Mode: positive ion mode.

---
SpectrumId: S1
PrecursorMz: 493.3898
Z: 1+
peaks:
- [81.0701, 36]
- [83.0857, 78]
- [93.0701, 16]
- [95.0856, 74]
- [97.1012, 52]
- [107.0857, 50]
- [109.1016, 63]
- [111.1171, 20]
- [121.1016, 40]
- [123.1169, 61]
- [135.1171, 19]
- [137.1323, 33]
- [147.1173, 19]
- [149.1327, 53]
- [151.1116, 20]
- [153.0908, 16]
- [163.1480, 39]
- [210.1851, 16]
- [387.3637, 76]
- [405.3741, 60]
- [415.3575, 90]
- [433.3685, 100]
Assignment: Ion formula probably C30H53O5+. Estimated probability 0.85. Retention 12.3 min.
Peaks: 433.3685 C28H49O3+ (loss of C2H4O2) | 415.3575 C28H47O2+ (loss of C2H6O3) | 405.3741 C27H49O2+ (loss of C3H4O3) | 387.3637 C27H47O+ | 163.1480 C12H19+ | 153.0908 C9H13O2+ | 149.1327 C11H17+ | 147.1173 C11H15+ | 137.1323 C10H17+ | 111.1171 C8H15+ | 109.1016 C8H13+ | 107.0857 C8H11+ | 97.1012 C7H13+ | 95.0856 C7H11+ | 93.0701 C7H9+ | 83.0857 C6H11+ | 81.0701 C6H9+

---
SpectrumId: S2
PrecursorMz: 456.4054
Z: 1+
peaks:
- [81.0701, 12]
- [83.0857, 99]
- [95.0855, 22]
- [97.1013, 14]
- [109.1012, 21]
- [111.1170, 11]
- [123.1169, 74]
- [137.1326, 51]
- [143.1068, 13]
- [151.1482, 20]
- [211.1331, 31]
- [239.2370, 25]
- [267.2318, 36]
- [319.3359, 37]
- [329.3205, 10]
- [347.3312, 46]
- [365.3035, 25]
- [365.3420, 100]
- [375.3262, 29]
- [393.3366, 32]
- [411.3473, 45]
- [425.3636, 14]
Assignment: Ion C27H54NO4+, likely [M+NH4]+ of C27H50O4; structure open. Estimated probability 0.90. Retention 11.8 min.
Peaks: 425.3636 C26H49O4+ (loss of CH5N) | 411.3473 C25H47O4+ (loss of C2H7N) | 393.3366 C25H45O3+ (loss of C2H9NO) | 375.3262 C25H43O2+ (loss of C2H11NO2) | 365.3420 C24H45O2+ (loss of C3H9NO2) | 347.3312 C24H43O+ | 329.3205 C24H41+ | 319.3359 C23H43+ | 267.2318 C17H31O2+ | 239.2370 C16H31O+ | 211.1331 C12H19O3+ | 151.1482 C11H19+ | 143.1068 C8H15O2+ | 137.1326 C10H17+ | 111.1170 C8H15+ | 109.1012 C8H13+ | 97.1013 C7H13+ | 95.0855 C7H11+ | 83.0857 C6H11+ | 81.0701 C6H9+

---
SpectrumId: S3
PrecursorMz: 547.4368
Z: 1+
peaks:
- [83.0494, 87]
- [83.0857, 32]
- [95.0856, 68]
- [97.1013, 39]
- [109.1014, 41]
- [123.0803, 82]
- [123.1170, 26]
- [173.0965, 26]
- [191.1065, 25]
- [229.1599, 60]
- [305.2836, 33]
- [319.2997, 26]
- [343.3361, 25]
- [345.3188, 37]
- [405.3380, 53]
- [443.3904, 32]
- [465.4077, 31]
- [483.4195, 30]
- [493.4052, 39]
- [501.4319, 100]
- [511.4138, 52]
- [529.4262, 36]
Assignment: Formula C34H58O5 ([M+H]+), rings plus double bonds: 6. No structure assigned. Retention 12.4 min.
Peaks: 529.4262 C34H57O4+ (loss of H2O) | 511.4138 C34H55O3+ (loss of 2 H2O) | 501.4319 C33H57O3+ (loss of CH2O2) | 493.4052 C34H53O2+ (loss of 3 H2O) | 483.4195 C33H55O2+ (loss of CH2O2 + H2O) | 465.4077 C33H53O+ (loss of CH6O4) | 443.3904 C30H51O2+ | 405.3380 C26H45O3+ | 343.3361 C25H43+ | 319.2997 C22H39O+ | 305.2836 C21H37O+ | 229.1599 C16H21O+ | 191.1065 C12H15O2+ | 173.0965 C12H13O+ | 123.0803 C8H11O+ | 109.1014 C8H13+ | 97.1013 C7H13+ | 95.0856 C7H11+ | 83.0857 C6H11+ | 83.0494 C5H7O+

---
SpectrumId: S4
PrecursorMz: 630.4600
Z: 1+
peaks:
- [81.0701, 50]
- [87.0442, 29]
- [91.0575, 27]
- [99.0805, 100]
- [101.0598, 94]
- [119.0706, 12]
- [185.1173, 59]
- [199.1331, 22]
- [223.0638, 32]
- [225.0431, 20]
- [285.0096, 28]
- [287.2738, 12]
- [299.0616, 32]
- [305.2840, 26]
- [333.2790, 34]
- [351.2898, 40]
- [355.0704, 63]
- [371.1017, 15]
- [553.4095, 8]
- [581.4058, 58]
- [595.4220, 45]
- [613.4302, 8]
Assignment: The ion is C34H64NO9+. Estimated probability 0.97. Retention 12.1 min.
Peaks: 613.4302 C34H61O9+ (loss of NH3) | 595.4220 C34H59O8+ (loss of H2O + NH3) | 581.4058 C33H57O8+ (loss of CH7NO) | 553.4095 C32H57O7+ (loss of C2H7NO2) | 351.2898 C22H39O3+ | 333.2790 C22H37O2+ | 305.2840 C21H37O+ | 287.2738 C21H35+ | 223.0638 C14H9NO2+• | 199.1331 C11H19O3+ | 185.1173 C10H17O3+ | 119.0706 C5H11O3+ | 101.0598 C5H9O2+ | 99.0805 C6H11O+ | 87.0442 C4H7O2+ | 81.0701 C6H9+

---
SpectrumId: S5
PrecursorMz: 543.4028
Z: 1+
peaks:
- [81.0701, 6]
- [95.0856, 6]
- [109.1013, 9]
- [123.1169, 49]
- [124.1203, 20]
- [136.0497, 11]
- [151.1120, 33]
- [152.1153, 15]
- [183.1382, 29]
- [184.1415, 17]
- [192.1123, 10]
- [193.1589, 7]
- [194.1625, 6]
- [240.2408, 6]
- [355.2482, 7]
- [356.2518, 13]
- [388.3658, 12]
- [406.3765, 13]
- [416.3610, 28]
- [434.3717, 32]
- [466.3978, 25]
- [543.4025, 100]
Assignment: Ion C32H56NaO5+, likely [M+Na]+ of C32H56O5; structure open. Another ion of the same compound would help confirm this. Estimated probability 0.91. Retention 11.9 min.
Peaks: 543.4025 C32H56NaO5+ (precursor) | 355.2482 C20H35O5+ | 193.1589 C13H21O+ | 183.1382 C11H19O2+ | 109.1013 C8H13+ | 95.0856 C7H11+ | 81.0701 C6H9+

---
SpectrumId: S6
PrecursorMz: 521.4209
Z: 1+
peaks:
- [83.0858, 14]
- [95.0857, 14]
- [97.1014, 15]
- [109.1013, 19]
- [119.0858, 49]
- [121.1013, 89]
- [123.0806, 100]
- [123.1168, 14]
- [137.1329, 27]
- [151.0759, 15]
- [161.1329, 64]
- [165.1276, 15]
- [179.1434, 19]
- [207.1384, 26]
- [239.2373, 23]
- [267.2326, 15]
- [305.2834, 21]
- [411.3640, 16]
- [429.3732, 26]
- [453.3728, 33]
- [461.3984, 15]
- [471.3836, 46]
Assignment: The ion is C32H57O5+. Estimated probability 0.96. Retention 11.9 min.
Peaks: 471.3836 C31H51O3+ (loss of CH6O2) | 461.3984 C30H53O3+ (loss of C2H4O2) | 453.3728 C31H49O2+ (loss of CH8O3) | 429.3732 C29H49O2+ (loss of C3H8O3) | 411.3640 C29H47O+ | 305.2834 C21H37O+ | 267.2326 C17H31O2+ | 239.2373 C16H31O+ | 207.1384 C13H19O2+ | 179.1434 C12H19O+ | 165.1276 C11H17O+ | 161.1329 C12H17+ | 151.0759 C9H11O2+ | 137.1329 C10H17+ | 123.0806 C8H11O+ | 119.0858 C9H11+ | 109.1013 C8H13+ | 97.1014 C7H13+ | 95.0857 C7H11+ | 83.0858 C6H11+

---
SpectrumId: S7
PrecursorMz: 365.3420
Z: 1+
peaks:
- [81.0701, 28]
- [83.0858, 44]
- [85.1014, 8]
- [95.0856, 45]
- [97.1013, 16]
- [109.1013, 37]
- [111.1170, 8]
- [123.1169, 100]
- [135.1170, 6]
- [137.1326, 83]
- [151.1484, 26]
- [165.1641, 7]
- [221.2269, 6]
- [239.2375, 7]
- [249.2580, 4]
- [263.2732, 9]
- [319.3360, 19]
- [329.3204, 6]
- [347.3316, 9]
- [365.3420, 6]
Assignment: The ion is C24H45O2+. Estimated probability 1.00. May be an in-source fragment of S2. Retention 11.8 min.
Peaks: 365.3420 C24H45O2+ (precursor) | 347.3316 C24H43O+ (loss of H2O) | 329.3204 C24H41+ (loss of 2 H2O) | 319.3360 C23H43+ (loss of CH2O2) | 263.2732 C19H35+ | 249.2580 C18H33+ | 239.2375 C16H31O+ | 221.2269 C16H29+ | 165.1641 C12H21+ | 151.1484 C11H19+ | 137.1326 C10H17+ | 111.1170 C8H15+ | 109.1013 C8H13+ | 97.1013 C7H13+ | 95.0856 C7H11+ | 85.1014 C6H13+ | 83.0858 C6H11+ | 81.0701 C6H9+

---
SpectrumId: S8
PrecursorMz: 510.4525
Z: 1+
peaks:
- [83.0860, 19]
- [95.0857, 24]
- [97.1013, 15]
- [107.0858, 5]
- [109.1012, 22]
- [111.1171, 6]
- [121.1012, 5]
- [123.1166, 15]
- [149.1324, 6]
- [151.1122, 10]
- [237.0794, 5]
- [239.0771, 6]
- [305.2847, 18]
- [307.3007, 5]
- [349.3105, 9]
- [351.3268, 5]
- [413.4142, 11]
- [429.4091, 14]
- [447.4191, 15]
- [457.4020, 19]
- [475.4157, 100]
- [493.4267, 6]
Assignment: Ion formula probably C31H60NO4+. Estimated probability 0.89. Retention 12.1 min.
Peaks: 493.4267 C31H57O4+ (loss of NH3) | 475.4157 C31H55O3+ (loss of H2O + NH3) | 447.4191 C30H55O2+ (loss of CH5NO2) | 429.4091 C30H53O+ (loss of CH7NO3) | 413.4142 C30H53+ (loss of CH7NO4) | 351.3268 C23H43O2+ | 349.3105 C23H41O2+ | 307.3007 C21H39O+ | 305.2847 C21H37O+ | 149.1324 C11H17+ | 111.1171 C8H15+ | 109.1012 C8H13+ | 107.0858 C8H11+ | 97.1013 C7H13+ | 95.0857 C7H11+ | 83.0860 C6H11+

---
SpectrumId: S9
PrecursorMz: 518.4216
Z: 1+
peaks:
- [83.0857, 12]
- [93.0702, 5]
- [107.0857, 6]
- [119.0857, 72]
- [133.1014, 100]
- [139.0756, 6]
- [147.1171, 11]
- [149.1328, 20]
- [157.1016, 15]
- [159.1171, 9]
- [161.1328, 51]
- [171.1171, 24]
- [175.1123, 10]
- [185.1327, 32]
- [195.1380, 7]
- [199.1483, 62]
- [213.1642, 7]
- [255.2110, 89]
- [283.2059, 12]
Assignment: Ion formula probably C32H56NO4+. Estimated probability 0.72. Retention 12.4 min.
Peaks: 283.2059 C20H27O+ | 255.2110 C19H27+ | 213.1642 C16H21+ | 199.1483 C15H19+ | 195.1380 C12H19O2+ | 185.1327 C14H17+ | 175.1123 C12H15O+ | 171.1171 C13H15+ | 161.1328 C12H17+ | 159.1171 C12H15+ | 157.1016 C12H13+ | 149.1328 C11H17+ | 147.1171 C11H15+ | 139.0756 C8H11O2+ | 133.1014 C10H13+ | 119.0857 C9H11+ | 107.0857 C8H11+ | 93.0702 C7H9+ | 83.0857 C6H11+

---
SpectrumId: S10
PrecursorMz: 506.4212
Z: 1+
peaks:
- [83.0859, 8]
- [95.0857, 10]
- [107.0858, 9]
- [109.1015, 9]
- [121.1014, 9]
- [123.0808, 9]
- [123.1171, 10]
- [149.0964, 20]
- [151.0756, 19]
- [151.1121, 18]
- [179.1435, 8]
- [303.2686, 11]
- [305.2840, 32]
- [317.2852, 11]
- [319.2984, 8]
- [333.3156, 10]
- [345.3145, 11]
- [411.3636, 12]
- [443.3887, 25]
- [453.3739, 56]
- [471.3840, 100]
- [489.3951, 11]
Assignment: The ion is C31H56NO4+. Estimated probability 0.92. Retention 12.1 min.
Peaks: 489.3951 C31H53O4+ (loss of NH3) | 471.3840 C31H51O3+ (loss of H2O + NH3) | 453.3739 C31H49O2+ (loss of 2 H2O + NH3) | 443.3887 C30H51O2+ (loss of CH5NO2) | 411.3636 C29H47O+ (loss of C2H9NO3) | 345.3145 C24H41O+ | 333.3156 C23H41O+ | 317.2852 C22H37O+ | 305.2840 C21H37O+ | 303.2686 C21H35O+ | 179.1435 C12H19O+ | 151.0756 C9H11O2+ | 149.0964 C10H13O+ | 123.0808 C8H11O+ | 109.1015 C8H13+ | 107.0858 C8H11+ | 95.0857 C7H11+ | 83.0859 C6H11+

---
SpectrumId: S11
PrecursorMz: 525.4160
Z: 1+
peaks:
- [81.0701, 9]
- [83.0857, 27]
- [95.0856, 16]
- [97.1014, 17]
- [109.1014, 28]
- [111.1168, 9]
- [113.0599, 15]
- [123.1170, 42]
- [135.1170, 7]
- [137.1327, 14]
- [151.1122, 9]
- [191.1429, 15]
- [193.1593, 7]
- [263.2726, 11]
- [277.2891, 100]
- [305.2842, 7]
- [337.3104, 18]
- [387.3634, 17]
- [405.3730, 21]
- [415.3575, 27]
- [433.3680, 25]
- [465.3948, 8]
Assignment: Ion formula probably C31H57O6+. Estimated probability 0.80. Retention 12.0 min.
Peaks: 465.3948 C29H53O4+ (loss of C2H4O2) | 433.3680 C28H49O3+ (loss of C3H8O3) | 415.3575 C28H47O2+ | 405.3730 C27H49O2+ | 387.3634 C27H47O+ | 337.3104 C22H41O2+ | 305.2842 C21H37O+ | 277.2891 C20H37+ | 263.2726 C19H35+ | 193.1593 C13H21O+ | 191.1429 C13H19O+ | 137.1327 C10H17+ | 113.0599 C6H9O2+ | 111.1168 C8H15+ | 109.1014 C8H13+ | 97.1014 C7H13+ | 95.0856 C7H11+ | 83.0857 C6H11+ | 81.0701 C6H9+

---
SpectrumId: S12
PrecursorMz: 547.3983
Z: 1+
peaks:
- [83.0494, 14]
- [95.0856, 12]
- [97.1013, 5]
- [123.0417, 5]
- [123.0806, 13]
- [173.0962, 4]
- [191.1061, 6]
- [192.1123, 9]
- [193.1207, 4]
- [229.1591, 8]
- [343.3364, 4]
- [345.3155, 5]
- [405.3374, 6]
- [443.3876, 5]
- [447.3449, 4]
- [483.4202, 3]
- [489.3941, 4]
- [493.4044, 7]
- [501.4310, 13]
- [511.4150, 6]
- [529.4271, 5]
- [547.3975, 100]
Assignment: Ion C31H56NaO6+, likely [M+Na]+ of C31H56O6; structure open. Likely class: Fatty Acyls. Another ion of the same compound would help confirm this. Estimated probability 0.92. Retention 12.3 min.
Peaks: 547.3975 C31H56NaO6+ (precursor) | 447.3449 C26H48NaO4+ | 405.3374 C26H45O3+ | 345.3155 C24H41O+ | 343.3364 C25H43+ | 229.1591 C16H21O+ | 193.1207 C10H18NaO2+ | 191.1061 C12H15O2+ | 173.0962 C12H13O+ | 123.0806 C8H11O+ | 123.0417 C5H8NaO2+ | 97.1013 C7H13+ | 95.0856 C7H11+ | 83.0494 C5H7O+

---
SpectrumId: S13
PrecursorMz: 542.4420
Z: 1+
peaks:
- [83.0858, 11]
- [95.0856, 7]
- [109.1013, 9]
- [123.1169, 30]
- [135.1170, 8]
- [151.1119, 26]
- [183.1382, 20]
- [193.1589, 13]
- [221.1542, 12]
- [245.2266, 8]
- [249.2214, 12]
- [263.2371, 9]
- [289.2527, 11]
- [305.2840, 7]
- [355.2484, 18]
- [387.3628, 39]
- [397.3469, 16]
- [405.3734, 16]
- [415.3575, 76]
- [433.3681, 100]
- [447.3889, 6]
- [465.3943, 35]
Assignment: Ion C31H60NO6+, likely [M+NH4]+ of C31H56O6; structure open. Likely class: Fatty Acyls. Estimated probability 0.96. Retention 11.9 min.
Peaks: 465.3943 C29H53O4+ (loss of C2H7NO2) | 433.3681 C28H49O3+ | 415.3575 C28H47O2+ | 405.3734 C27H49O2+ | 397.3469 C28H45O+ | 355.2484 C20H35O5+ | 305.2840 C21H37O+ | 289.2527 C20H33O+ | 263.2371 C18H31O+ | 249.2214 C17H29O+ | 245.2266 C18H29+ | 221.1542 C14H21O2+ | 193.1589 C13H21O+ | 183.1382 C11H19O2+ | 109.1013 C8H13+ | 95.0856 C7H11+ | 83.0858 C6H11+

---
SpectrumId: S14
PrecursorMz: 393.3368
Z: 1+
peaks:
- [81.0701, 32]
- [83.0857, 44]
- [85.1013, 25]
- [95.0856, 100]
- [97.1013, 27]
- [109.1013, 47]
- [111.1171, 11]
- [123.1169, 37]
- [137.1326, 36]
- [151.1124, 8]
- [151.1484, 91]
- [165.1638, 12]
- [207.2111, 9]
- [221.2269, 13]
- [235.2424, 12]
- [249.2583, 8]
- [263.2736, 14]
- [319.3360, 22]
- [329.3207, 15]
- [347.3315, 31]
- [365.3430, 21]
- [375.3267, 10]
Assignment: The ion is C25H45O3+. Estimated probability 0.98. Retention 11.8 min.
Peaks: 375.3267 C25H43O2+ (loss of H2O) | 365.3430 C24H45O2+ (loss of CO) | 347.3315 C24H43O+ (loss of CH2O2) | 329.3207 C24H41+ (loss of CH2O2 + H2O) | 319.3360 C23H43+ (loss of C2H2O3) | 263.2736 C19H35+ | 249.2583 C18H33+ | 235.2424 C17H31+ | 221.2269 C16H29+ | 207.2111 C15H27+ | 165.1638 C12H21+ | 151.1484 C11H19+ | 137.1326 C10H17+ | 111.1171 C8H15+ | 109.1013 C8H13+ | 97.1013 C7H13+ | 95.0856 C7H11+ | 85.1013 C6H13+ | 83.0857 C6H11+ | 81.0701 C6H9+

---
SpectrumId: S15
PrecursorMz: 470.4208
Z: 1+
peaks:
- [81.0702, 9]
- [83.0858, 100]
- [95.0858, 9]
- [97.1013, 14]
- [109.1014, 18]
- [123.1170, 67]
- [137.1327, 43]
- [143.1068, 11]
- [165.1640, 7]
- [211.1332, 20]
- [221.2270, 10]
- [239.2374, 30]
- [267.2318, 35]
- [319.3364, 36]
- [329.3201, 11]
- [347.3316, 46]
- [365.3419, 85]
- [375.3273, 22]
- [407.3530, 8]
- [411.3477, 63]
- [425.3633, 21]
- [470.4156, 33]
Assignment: The ion is C28H56NO4+. Likely class: Fatty Acyls. Estimated probability 0.97. Retention 11.9 min.
Peaks: 470.4156 C28H56NO4+ (precursor) | 425.3633 C26H49O4+ (loss of C2H7N) | 411.3477 C25H47O4+ (loss of C3H9N) | 407.3530 C26H47O3+ (loss of C2H9NO) | 375.3273 C25H43O2+ (loss of C3H13NO2) | 365.3419 C24H45O2+ | 319.3364 C23H43+ | 267.2318 C17H31O2+ | 239.2374 C16H31O+ | 221.2270 C16H29+ | 211.1332 C12H19O3+ | 165.1640 C12H21+ | 143.1068 C8H15O2+ | 137.1327 C10H17+ | 109.1014 C8H13+ | 97.1013 C7H13+ | 95.0858 C7H11+ | 83.0858 C6H11+ | 81.0702 C6H9+

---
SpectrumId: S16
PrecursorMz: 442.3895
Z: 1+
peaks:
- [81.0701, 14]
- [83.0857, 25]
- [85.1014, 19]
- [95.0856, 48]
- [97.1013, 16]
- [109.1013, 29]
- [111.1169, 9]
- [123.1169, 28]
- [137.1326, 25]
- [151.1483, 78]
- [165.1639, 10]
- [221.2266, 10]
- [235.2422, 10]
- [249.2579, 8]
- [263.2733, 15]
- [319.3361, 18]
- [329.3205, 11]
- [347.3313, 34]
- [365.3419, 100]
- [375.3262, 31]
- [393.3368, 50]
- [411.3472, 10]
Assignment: The ion is C26H52NO4+. Estimated probability 1.00. Retention 11.8 min.
Peaks: 411.3472 C25H47O4+ (loss of CH5N) | 393.3368 C25H45O3+ (loss of CH7NO) | 375.3262 C25H43O2+ (loss of CH9NO2) | 365.3419 C24H45O2+ (loss of C2H7NO2) | 347.3313 C24H43O+ (loss of C2H9NO3) | 329.3205 C24H41+ | 319.3361 C23H43+ | 263.2733 C19H35+ | 249.2579 C18H33+ | 235.2422 C17H31+ | 221.2266 C16H29+ | 165.1639 C12H21+ | 151.1483 C11H19+ | 137.1326 C10H17+ | 111.1169 C8H15+ | 109.1013 C8H13+ | 97.1013 C7H13+ | 95.0856 C7H11+ | 85.1014 C6H13+ | 83.0857 C6H11+ | 81.0701 C6H9+

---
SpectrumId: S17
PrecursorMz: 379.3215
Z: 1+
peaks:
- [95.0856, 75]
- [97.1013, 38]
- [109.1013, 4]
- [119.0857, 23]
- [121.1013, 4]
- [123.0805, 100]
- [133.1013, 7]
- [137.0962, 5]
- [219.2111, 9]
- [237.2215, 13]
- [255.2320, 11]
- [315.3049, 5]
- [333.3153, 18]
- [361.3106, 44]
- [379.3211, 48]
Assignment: The ion is C24H43O3+. Estimated probability 0.99. Retention 12.4 min.
Peaks: 379.3211 C24H43O3+ (precursor) | 361.3106 C24H41O2+ (loss of H2O) | 333.3153 C23H41O+ (loss of CH2O2) | 315.3049 C23H39+ (loss of CH2O2 + H2O) | 255.2320 C16H31O2+ | 237.2215 C16H29O+ | 219.2111 C16H27+ | 137.0962 C9H13O+ | 133.1013 C10H13+ | 123.0805 C8H11O+ | 119.0857 C9H11+ | 109.1013 C8H13+ | 97.1013 C7H13+ | 95.0856 C7H11+

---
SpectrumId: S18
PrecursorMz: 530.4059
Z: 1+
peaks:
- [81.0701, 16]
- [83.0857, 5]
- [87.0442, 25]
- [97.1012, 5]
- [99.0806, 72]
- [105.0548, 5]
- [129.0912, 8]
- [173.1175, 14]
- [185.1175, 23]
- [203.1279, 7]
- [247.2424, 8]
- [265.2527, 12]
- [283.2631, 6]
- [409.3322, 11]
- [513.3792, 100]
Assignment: Ion C29H56NO7+, likely [M+NH4]+ of C29H52O7; structure open. Estimated probability 0.91. Retention 11.8 min.
Peaks: 513.3792 C29H53O7+ (loss of NH3) | 409.3322 C25H45O4+ | 283.2631 C18H35O2+ | 265.2527 C18H33O+ | 247.2424 C18H31+ | 203.1279 C10H19O4+ | 185.1175 C10H17O3+ | 173.1175 C9H17O3+ | 129.0912 C7H13O2+ | 105.0548 C4H9O3+ | 99.0806 C6H11O+ | 97.1012 C7H13+ | 87.0442 C4H7O2+ | 83.0857 C6H11+ | 81.0701 C6H9+

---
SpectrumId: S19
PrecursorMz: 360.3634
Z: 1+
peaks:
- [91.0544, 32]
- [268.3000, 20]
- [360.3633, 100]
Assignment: The ion is C25H46N+. Likely class: Benzene and substituted derivatives. Estimated probability 1.00. Retention 12.2 min.
Peaks: 360.3633 C25H46N+ (precursor) | 268.3000 C18H38N+ (loss of C7H8) | 91.0544 C7H7+

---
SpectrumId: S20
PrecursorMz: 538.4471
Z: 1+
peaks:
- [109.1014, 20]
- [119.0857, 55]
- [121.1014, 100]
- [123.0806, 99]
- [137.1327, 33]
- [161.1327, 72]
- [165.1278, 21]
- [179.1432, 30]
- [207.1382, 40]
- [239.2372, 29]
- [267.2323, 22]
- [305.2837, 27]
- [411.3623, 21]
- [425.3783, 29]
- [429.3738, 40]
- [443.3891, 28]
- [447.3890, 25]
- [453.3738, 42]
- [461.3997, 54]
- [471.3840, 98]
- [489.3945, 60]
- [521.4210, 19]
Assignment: Ion C32H60NO5+, likely [M+NH4]+ of C32H56O5; structure open. Estimated probability 0.98. Retention 11.8 min.
Peaks: 521.4210 C32H57O5+ (loss of NH3) | 489.3945 C31H53O4+ (loss of CH7NO) | 471.3840 C31H51O3+ (loss of CH9NO2) | 461.3997 C30H53O3+ (loss of C2H7NO2) | 453.3738 C31H49O2+ (loss of CH11NO3) | 443.3891 C30H51O2+ (loss of C2H9NO3) | 429.3738 C29H49O2+ | 425.3783 C30H49O+ | 411.3623 C29H47O+ | 305.2837 C21H37O+ | 267.2323 C17H31O2+ | 239.2372 C16H31O+ | 207.1382 C13H19O2+ | 179.1432 C12H19O+ | 165.1278 C11H17O+ | 161.1327 C12H17+ | 137.1327 C10H17+ | 123.0806 C8H11O+ | 119.0857 C9H11+ | 109.1014 C8H13+

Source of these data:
Source given for the study: environmental samples
Mass spectrometer: Q Exactive
Setting: coral reef, Moorea
Extract: solid-phase extraction (PPL)
Material: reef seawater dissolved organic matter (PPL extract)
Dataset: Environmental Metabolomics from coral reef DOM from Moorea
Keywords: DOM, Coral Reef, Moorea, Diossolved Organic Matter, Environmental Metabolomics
